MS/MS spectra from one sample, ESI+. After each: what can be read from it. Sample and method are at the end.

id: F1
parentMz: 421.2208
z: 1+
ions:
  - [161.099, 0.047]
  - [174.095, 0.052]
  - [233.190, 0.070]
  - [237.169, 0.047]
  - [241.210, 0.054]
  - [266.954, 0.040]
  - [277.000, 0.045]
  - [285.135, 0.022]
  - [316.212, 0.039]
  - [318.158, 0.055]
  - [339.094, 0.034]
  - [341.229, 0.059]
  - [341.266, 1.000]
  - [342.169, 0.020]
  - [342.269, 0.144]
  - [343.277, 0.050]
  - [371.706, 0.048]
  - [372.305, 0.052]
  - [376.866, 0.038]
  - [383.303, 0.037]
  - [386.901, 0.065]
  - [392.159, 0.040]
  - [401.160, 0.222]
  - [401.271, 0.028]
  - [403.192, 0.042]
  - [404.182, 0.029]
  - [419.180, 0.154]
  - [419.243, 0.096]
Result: Ion C18H38NaO7S+, likely [M+Na]+ of C18H38O7S; structure open. Class: Organic sulfuric acids and derivatives. Retention 6.1 min.
Peaks:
  161.099 C8H17OS+
  341.229 C17H34NaO5+ loss of CH4O2S
  341.266 C18H38NaO4+ loss of SO3
Ranked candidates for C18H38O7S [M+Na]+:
  2-[2-(2-dodecoxyethoxy)ethoxy]ethyl hydrogen sulfate, CCCCCCCCCCCCOCCOCCOCCOS(=O)(=O)O, p=51%
  something else, p=49%

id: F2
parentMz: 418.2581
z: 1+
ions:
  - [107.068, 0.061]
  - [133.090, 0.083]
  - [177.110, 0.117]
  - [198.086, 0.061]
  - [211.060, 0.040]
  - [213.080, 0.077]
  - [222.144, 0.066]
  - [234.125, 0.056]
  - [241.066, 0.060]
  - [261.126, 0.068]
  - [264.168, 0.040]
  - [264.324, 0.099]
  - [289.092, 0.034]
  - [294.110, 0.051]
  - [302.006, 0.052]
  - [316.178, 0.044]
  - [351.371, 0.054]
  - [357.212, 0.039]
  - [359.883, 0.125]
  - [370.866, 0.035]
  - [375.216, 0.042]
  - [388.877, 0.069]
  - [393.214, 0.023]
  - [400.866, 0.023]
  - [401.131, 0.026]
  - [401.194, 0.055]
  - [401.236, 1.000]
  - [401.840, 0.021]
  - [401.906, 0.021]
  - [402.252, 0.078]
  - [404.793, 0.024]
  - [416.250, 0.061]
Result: Level 4: C22H33FN5O2+. Retention 2.4 min.
Peaks:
  234.125 C12H16N3O2+
  261.126 C16H18FO2+
  316.178 C16H22N5O2+
  375.216 C20H28FN4O2+ loss of C2H5N
  401.236 C22H30FN4O2+ loss of NH3

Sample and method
Sample origin: Homo sapiens
Acquired on: maXis
Preparation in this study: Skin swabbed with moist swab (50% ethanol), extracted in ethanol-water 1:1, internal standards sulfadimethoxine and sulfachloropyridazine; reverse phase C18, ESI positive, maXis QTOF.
Extract: ethanol-water 1:1
Clinical group: healthy
Material: facial skin swab
Method: C18 reverse phase, ESI positive, maXis
Project: Shiseido skin samples
Tags: skin, beauty products
